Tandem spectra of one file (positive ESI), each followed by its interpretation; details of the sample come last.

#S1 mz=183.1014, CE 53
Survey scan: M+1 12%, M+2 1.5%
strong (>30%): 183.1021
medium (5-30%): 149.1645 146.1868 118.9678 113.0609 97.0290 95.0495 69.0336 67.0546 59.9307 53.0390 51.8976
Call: Ion formula C10H15O3+; adduct and structure open. Estimated probability 0.96. RT 0.7 min.
Fragment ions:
m/z 183.1021 C10H15O3+ (precursor)
m/z 113.0609 C6H9O2+ (C4H6O lost)
m/z 97.0290 C5H5O2+ (C5H10O lost)
m/z 95.0495 C6H7O+ (C4H8O2 lost)
m/z 69.0336 C4H5O+ (C6H10O2 lost)
m/z 67.0546 C5H7+ (C5H8O3 lost)
m/z 53.0390 C4H5+ (C6H10O3 lost)
Candidates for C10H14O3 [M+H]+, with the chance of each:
(2-methyl-5-oxocyclopenten-1-yl) butanoate, CCCC(=O)OC1=C(C)CCC1=O (0.17)
(5-oxocyclohexen-1-yl) 2-methylpropanoate, CC(C)C(=O)OC1=CCCC(=O)C1 (0.11)
(2-methyl-5-oxocyclopenten-1-yl) 2-methylpropanoate, CC1=C(OC(=O)C(C)C)C(=O)CC1 (0.06)
not listed (0.66)

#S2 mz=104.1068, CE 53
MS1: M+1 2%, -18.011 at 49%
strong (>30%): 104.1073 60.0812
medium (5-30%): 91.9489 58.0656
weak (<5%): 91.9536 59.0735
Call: C5H14NO, seen as [M]+; assigned to Choline, C[N+](C)(C)CCO. Estimated probability 0.92. RT 0.8 min.
Fragment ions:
m/z 104.1073 C5H14NO+ (precursor)
m/z 60.0812 C3H10N+ protonated trimethylamine
m/z 58.0656 C3H8N+ dimethyliminium
Candidates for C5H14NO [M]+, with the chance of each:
Choline, C[N+](C)(C)CCO (0.92)
not listed (0.08)

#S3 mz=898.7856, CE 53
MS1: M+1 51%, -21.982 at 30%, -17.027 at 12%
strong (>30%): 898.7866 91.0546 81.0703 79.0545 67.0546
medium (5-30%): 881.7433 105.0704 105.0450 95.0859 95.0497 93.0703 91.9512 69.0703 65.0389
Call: C57H104NO6+; most likely C57H100O6 as [M+NH4]+. No structure assigned. Estimated probability 0.93. RT 0.8 min.
Fragment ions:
m/z 898.7866 C57H104NO6+ (precursor)
m/z 105.0704 C8H9+
m/z 95.0859 C7H11+
m/z 95.0497 C6H7O+
m/z 93.0703 C7H9+
m/z 91.0546 C7H7+
m/z 81.0703 C6H9+
m/z 79.0545 C6H7+
m/z 69.0703 C5H9+
m/z 67.0546 C5H7+
m/z 65.0389 C5H5+

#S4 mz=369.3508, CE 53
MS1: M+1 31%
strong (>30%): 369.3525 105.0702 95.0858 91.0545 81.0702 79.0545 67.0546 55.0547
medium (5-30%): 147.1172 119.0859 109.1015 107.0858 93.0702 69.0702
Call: Ion formula C27H45+; adduct and structure open. Estimated probability 0.98. RT 0.9 min.
Fragment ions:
m/z 369.3525 C27H45+ (precursor)
m/z 147.1172 C11H15+
m/z 119.0859 C9H11+
m/z 109.1015 C8H13+
m/z 107.0858 C8H11+
m/z 105.0702 C8H9+
m/z 95.0858 C7H11+
m/z 93.0702 C7H9+
m/z 91.0545 C7H7+
m/z 81.0702 C6H9+
m/z 79.0545 C6H7+
m/z 69.0702 C5H9+
m/z 67.0546 C5H7+
m/z 55.0547 C4H7+

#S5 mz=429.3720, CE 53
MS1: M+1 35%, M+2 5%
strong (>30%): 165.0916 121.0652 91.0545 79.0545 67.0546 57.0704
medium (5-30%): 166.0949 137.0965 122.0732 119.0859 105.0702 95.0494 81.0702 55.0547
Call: Tentative composition C29H49O2+. Estimated probability 0.81. RT 0.9 min.
Fragment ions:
m/z 165.0916 C10H13O2+
m/z 137.0965 C9H13O+
m/z 122.0732 C8H10O+•
m/z 121.0652 C8H9O+
m/z 119.0859 C9H11+
m/z 105.0702 C8H9+
m/z 95.0494 C6H7O+
m/z 91.0545 C7H7+
m/z 81.0702 C6H9+
m/z 79.0545 C6H7+
m/z 67.0546 C5H7+
m/z 57.0704 C4H9+
m/z 55.0547 C4H7+

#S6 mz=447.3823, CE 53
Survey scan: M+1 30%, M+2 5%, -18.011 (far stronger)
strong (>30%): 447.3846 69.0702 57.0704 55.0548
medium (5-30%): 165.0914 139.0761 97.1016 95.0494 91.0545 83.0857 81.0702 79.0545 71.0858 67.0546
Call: Ion formula C29H51O3+; adduct and structure open. Estimated probability 1.00. RT 0.9 min.
Fragment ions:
m/z 447.3846 C29H51O3+ (precursor)
m/z 165.0914 C10H13O2+
m/z 139.0761 C8H11O2+
m/z 97.1016 C7H13+
m/z 95.0494 C6H7O+
m/z 91.0545 C7H7+
m/z 83.0857 C6H11+
m/z 81.0702 C6H9+
m/z 79.0545 C6H7+
m/z 71.0858 C5H11+
m/z 69.0702 C5H9+
m/z 67.0546 C5H7+
m/z 57.0704 C4H9+
m/z 55.0548 C4H7+

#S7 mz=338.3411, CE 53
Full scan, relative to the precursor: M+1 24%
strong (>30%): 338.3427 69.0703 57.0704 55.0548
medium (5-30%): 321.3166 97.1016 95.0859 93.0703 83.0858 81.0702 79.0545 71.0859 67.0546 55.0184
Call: Tentative: FA 22:1 amide (C22H43NO, [M+H]+). RT 0.9 min.
Fragment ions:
m/z 338.3427 C22H44NO+ (precursor)
m/z 321.3166 C22H41O+ (NH3 lost)
m/z 97.1016 C7H13+
m/z 95.0859 C7H11+
m/z 93.0703 C7H9+
m/z 83.0858 C6H11+
m/z 81.0702 C6H9+
m/z 79.0545 C6H7+
m/z 71.0859 C5H11+
m/z 69.0703 C5H9+
m/z 67.0546 C5H7+
m/z 57.0704 C4H9+
m/z 55.0548 C4H7+

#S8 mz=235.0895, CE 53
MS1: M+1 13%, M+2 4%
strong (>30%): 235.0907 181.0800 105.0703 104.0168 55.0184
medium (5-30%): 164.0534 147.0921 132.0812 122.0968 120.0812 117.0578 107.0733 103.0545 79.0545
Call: C12H15N2OS+; most likely C12H14N2OS as [M+H]+. No structure assigned. Estimated probability 0.94. RT 0.9 min.
Fragment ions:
m/z 235.0907 C12H15N2OS+ (precursor)
m/z 181.0800 C9H13N2S+ (C3H2O lost)
m/z 164.0534 C9H10NS+ (C3H5NO lost)
m/z 147.0921 C9H11N2+ (C3H4OS lost)
m/z 132.0812 C9H10N+ (C3H5NOS lost)
m/z 122.0968 C8H12N+ (C4H3NOS lost)
m/z 120.0812 C8H10N+ (C4H5NOS lost)
m/z 117.0578 C8H7N+•
m/z 107.0733 C7H9N+•
m/z 105.0703 C8H9+ (C4H6N2OS lost)
m/z 104.0168 C3H6NOS+ (C9H9N lost)
m/z 103.0545 C8H7+ (C4H8N2OS lost)
m/z 79.0545 C6H7+ (C6H8N2OS lost)
m/z 55.0184 C3H3O+ (C9H12N2S lost)
Candidates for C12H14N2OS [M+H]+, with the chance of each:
2-(2,6-dimethylphenyl)imino-1,3-thiazinan-4-one, Cc1cccc(C)c1N=C1NC(=O)CCS1 (0.49)
2-(2,4-dimethylphenyl)imino-1,3-thiazinan-4-one, Cc1ccc(N=C2NC(=O)CCS2)c(C)c1 (0.13)
not listed (0.38)

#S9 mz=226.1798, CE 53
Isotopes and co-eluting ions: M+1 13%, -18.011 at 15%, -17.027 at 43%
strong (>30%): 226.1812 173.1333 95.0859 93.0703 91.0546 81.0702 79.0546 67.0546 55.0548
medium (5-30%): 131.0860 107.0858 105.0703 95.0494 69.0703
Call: Ion formula C13H24NO2+; adduct and structure open. Estimated probability 1.00. RT 1.0 min.
Fragment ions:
m/z 226.1812 C13H24NO2+ (precursor)
m/z 173.1333 C13H17+ (2 H2O + NH3 lost)
m/z 131.0860 C10H11+ (C3H13NO2 lost)
m/z 107.0858 C8H11+ (C5H13NO2 lost)
m/z 105.0703 C8H9+ (C5H15NO2 lost)
m/z 95.0859 C7H11+ (C6H13NO2 lost)
m/z 95.0494 C6H7O+ (C7H17NO lost)
m/z 93.0703 C7H9+ (C6H15NO2 lost)
m/z 91.0546 C7H7+ (C6H17NO2 lost)
m/z 81.0702 C6H9+ (C7H15NO2 lost)
m/z 79.0546 C6H7+ (C7H17NO2 lost)
m/z 69.0703 C5H9+ (C8H15NO2 lost)
m/z 67.0546 C5H7+ (C8H17NO2 lost)
m/z 55.0548 C4H7+ (C9H17NO2 lost)

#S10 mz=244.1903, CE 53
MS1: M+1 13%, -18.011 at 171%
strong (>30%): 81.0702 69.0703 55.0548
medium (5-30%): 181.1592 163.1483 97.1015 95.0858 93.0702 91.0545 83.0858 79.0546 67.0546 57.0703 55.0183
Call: Ion formula C13H26NO3+; adduct and structure open. Estimated probability 1.00. RT 1.0 min.
Fragment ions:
m/z 181.1592 C12H21O+ (CH5NO2 lost)
m/z 163.1483 C12H19+ (CH7NO3 lost)
m/z 97.1015 C7H13+ (C6H13NO3 lost)
m/z 95.0858 C7H11+ (C6H15NO3 lost)
m/z 93.0702 C7H9+ (C6H17NO3 lost)
m/z 91.0545 C7H7+ (C6H19NO3 lost)
m/z 83.0858 C6H11+ (C7H15NO3 lost)
m/z 81.0702 C6H9+ (C7H17NO3 lost)
m/z 79.0546 C6H7+ (C7H19NO3 lost)
m/z 69.0703 C5H9+ (C8H17NO3 lost)
m/z 67.0546 C5H7+ (C8H19NO3 lost)
m/z 57.0703 C4H9+ (C9H17NO3 lost)
m/z 55.0548 C4H7+ (C9H19NO3 lost)
m/z 55.0183 C3H3O+ (C10H23NO2 lost)

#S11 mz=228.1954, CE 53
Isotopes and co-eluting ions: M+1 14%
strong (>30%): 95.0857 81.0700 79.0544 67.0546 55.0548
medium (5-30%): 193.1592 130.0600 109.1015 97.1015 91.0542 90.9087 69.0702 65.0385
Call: Ion formula C13H26NO2+; adduct and structure open. Estimated probability 1.00. RT 1.1 min.
Fragment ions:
m/z 193.1592 C13H21O+ (H2O + NH3 lost)
m/z 109.1015 C8H13+ (C5H13NO2 lost)
m/z 97.1015 C7H13+ (C6H13NO2 lost)
m/z 95.0857 C7H11+ (C6H15NO2 lost)
m/z 91.0542 C7H7+ (C6H19NO2 lost)
m/z 81.0700 C6H9+ (C7H17NO2 lost)
m/z 79.0544 C6H7+ (C7H19NO2 lost)
m/z 69.0702 C5H9+ (C8H17NO2 lost)
m/z 67.0546 C5H7+ (C8H19NO2 lost)
m/z 65.0385 C5H5+ (C8H21NO2 lost)
m/z 55.0548 C4H7+ (C9H19NO2 lost)

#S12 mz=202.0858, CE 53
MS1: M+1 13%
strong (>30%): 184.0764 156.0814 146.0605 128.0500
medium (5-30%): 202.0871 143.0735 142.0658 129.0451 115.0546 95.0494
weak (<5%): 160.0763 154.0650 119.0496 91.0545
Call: Formula only (level 4): C12H11NO2, [M+H]+. RT 1.1 min.
Fragment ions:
m/z 202.0871 C12H12NO2+ (precursor)
m/z 184.0764 C12H10NO+ (H2O lost)
m/z 156.0814 C11H10N+ (CH2O2 lost)
m/z 146.0605 C9H8NO+ (C3H4O lost)
m/z 143.0735 C10H9N+•
m/z 142.0658 C10H8N+ (C2H4O2 lost)
m/z 128.0500 C9H6N+ (C3H6O2 lost)
m/z 115.0546 C9H7+ (C3H5NO2 lost)
m/z 95.0494 C6H7O+ (C6H5NO lost)

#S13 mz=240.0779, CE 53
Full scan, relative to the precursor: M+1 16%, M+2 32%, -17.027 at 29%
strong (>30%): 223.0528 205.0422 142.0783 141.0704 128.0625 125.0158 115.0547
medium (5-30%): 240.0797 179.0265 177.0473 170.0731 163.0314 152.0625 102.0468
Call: Ion formula C12H15ClNO2+; adduct and structure open. Likely class: Benzene and substituted derivatives. Estimated probability 0.99. RT 1.1 min.
Fragment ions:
m/z 240.0797 C12H15ClNO2+ (precursor)
m/z 223.0528 C12H12ClO2+ (NH3 lost)
m/z 205.0422 C12H10ClO+ (H2O + NH3 lost)
m/z 179.0265 C10H8ClO+ (C2H7NO lost)
m/z 177.0473 C11H10Cl+ (CH5NO2 lost)
m/z 170.0731 C9H13ClN+ (C3H2O2 lost)
m/z 163.0314 C10H8Cl+ (C2H7NO2 lost)
m/z 152.0625 C12H8+•
m/z 142.0783 C11H10+•
m/z 141.0704 C11H9+ (CH6ClNO2 lost)
m/z 128.0625 C10H8+•
m/z 125.0158 C7H6Cl+ (C5H9NO2 lost)
m/z 115.0547 C9H7+ (C3H8ClNO2 lost)
m/z 102.0468 C8H6+•

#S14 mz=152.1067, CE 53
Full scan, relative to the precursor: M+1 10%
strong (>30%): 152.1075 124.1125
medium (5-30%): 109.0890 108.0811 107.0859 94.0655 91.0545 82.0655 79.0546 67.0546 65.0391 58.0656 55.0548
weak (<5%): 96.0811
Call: Ion formula C9H14NO+; adduct and structure open. Estimated probability 0.99. RT 1.1 min.
Fragment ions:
m/z 152.1075 C9H14NO+ (precursor)
m/z 124.1125 C8H14N+ (CO lost)
m/z 108.0811 C7H10N+ (C2H4O lost)
m/z 107.0859 C8H11+ (CH3NO lost)
m/z 96.0811 C6H10N+ (C3H4O lost)
m/z 94.0655 C6H8N+ (C3H6O lost)
m/z 91.0545 C7H7+ (C2H7NO lost)
m/z 82.0655 C5H8N+ (C4H6O lost)
m/z 79.0546 C6H7+ (C3H7NO lost)
m/z 67.0546 C5H7+ (C4H7NO lost)
m/z 65.0391 C5H5+ (C4H9NO lost)
m/z 58.0656 C3H8N+ (C6H6O lost)
m/z 55.0548 C4H7+ (C5H7NO lost)

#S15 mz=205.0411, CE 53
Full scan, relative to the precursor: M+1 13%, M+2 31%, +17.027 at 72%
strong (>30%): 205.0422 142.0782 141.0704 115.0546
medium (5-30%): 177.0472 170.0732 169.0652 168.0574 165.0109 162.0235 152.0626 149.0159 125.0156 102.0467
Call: Ion formula C12H10ClO+; adduct and structure open. May be an in-source fragment. Estimated probability 0.99. RT 1.1 min.
Fragment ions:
m/z 205.0422 C12H10ClO+ (precursor)
m/z 177.0472 C11H10Cl+ (CO lost)
m/z 170.0732 C12H10O+•
m/z 169.0652 C12H9O+ (HCl lost)
m/z 165.0109 C9H6ClO+ (C3H4 lost)
m/z 162.0235 C10H7Cl+•
m/z 152.0626 C12H8+•
m/z 149.0159 C9H6Cl+ (C3H4O lost)
m/z 142.0782 C11H10+•
m/z 141.0704 C11H9+ (CHClO lost)
m/z 125.0156 C7H6Cl+ (C5H4O lost)
m/z 115.0546 C9H7+ (C3H3ClO lost)

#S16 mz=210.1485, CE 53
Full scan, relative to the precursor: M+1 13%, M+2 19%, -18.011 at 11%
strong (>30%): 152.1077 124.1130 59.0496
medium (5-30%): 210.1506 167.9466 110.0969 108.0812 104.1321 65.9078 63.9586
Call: Ion formula C12H20NO2+; adduct and structure open. Estimated probability 0.99. RT 1.1 min.
Fragment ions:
m/z 210.1506 C12H20NO2+ (precursor)
m/z 152.1077 C9H14NO+ (C3H6O lost)
m/z 124.1130 C8H14N+ (C4H6O2 lost)
m/z 110.0969 C7H12N+ (C5H8O2 lost)
m/z 108.0812 C7H10N+ (C5H10O2 lost)
m/z 59.0496 C3H7O+ (C9H13NO lost)

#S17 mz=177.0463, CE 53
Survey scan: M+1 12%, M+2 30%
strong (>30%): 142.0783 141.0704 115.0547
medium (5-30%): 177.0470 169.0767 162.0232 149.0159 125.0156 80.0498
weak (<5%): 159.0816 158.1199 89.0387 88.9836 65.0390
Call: Ion formula C11H10Cl+; adduct and structure open. May be an in-source fragment. Estimated probability 0.99. RT 1.2 min.
Fragment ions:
m/z 177.0470 C11H10Cl+ (precursor)
m/z 162.0232 C10H7Cl+•
m/z 149.0159 C9H6Cl+ (C2H4 lost)
m/z 142.0783 C11H10+•
m/z 141.0704 C11H9+ (HCl lost)
m/z 125.0156 C7H6Cl+ (C4H4 lost)
m/z 115.0547 C9H7+ (C2H3Cl lost)
m/z 89.0387 C7H5+ (C4H5Cl lost)
m/z 65.0390 C5H5+ (C6H5Cl lost)

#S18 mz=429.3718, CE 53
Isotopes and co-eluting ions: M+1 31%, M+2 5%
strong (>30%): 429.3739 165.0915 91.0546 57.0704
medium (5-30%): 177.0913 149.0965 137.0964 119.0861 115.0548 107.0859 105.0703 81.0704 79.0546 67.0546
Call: Ion formula C29H49O2+; adduct and structure open. Estimated probability 0.97. RT 1.2 min.
Fragment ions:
m/z 429.3739 C29H49O2+ (precursor)
m/z 177.0913 C11H13O2+
m/z 165.0915 C10H13O2+
m/z 149.0965 C10H13O+
m/z 137.0964 C9H13O+
m/z 119.0861 C9H11+
m/z 115.0548 C9H7+
m/z 107.0859 C8H11+
m/z 105.0703 C8H9+
m/z 91.0546 C7H7+
m/z 81.0704 C6H9+
m/z 79.0546 C6H7+
m/z 67.0546 C5H7+
m/z 57.0704 C4H9+

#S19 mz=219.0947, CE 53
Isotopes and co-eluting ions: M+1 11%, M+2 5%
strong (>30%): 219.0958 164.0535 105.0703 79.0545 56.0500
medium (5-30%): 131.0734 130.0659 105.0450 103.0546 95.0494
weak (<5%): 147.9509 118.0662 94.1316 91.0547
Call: C12H15N2S+; most likely C12H14N2S as [M+H]+. No structure assigned. Estimated probability 0.96. RT 1.2 min.
Fragment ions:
m/z 219.0958 C12H15N2S+ (precursor)
m/z 164.0535 C9H10NS+ (C3H5N lost)
m/z 130.0659 C9H8N+ (C3H7NS lost)
m/z 105.0703 C8H9+ (C4H6N2S lost)
m/z 105.0450 C6H5N2+ (C6H10S lost)
m/z 103.0546 C8H7+ (C4H8N2S lost)
m/z 91.0547 C7H7+ (C5H8N2S lost)
m/z 79.0545 C6H7+ (C6H8N2S lost)
m/z 56.0500 C3H6N+ (C9H9NS lost)
Candidates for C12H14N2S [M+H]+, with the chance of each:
C#CCNC(=S)Nc1c(C)cccc1C (in silico) (0.13)
not listed (0.87)

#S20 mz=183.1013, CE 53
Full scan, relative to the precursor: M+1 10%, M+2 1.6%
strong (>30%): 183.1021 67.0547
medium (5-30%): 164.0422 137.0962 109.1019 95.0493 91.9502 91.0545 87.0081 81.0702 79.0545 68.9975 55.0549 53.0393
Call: Ion formula C10H15O3+; adduct and structure open. Likely class: Pyrans. Estimated probability 1.00. RT 1.3 min.
Fragment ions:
m/z 183.1021 C10H15O3+ (precursor)
m/z 137.0962 C9H13O+ (CH2O2 lost)
m/z 109.1019 C8H13+ (C2H2O3 lost)
m/z 95.0493 C6H7O+ (C4H8O2 lost)
m/z 91.0545 C7H7+ (C3H8O3 lost)
m/z 87.0081 C3H3O3+ (C7H12 lost)
m/z 81.0702 C6H9+ (C4H6O3 lost)
m/z 79.0545 C6H7+ (C4H8O3 lost)
m/z 68.9975 C3HO2+ (C7H14O lost)
m/z 67.0547 C5H7+ (C5H8O3 lost)
m/z 55.0549 C4H7+ (C6H8O3 lost)
m/z 53.0393 C4H5+ (C6H10O3 lost)

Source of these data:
Source: Rattus norvegicus
Mass spectrometer: Thermo Q Exactive Orbitrap
Study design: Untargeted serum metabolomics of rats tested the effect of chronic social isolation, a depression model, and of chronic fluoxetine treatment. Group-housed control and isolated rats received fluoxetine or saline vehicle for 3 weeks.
Health: control (group housed)
Treatment: vehicle (saline)
Material: serum
Time: 3 weeks treatment
Sample: group: Control
Data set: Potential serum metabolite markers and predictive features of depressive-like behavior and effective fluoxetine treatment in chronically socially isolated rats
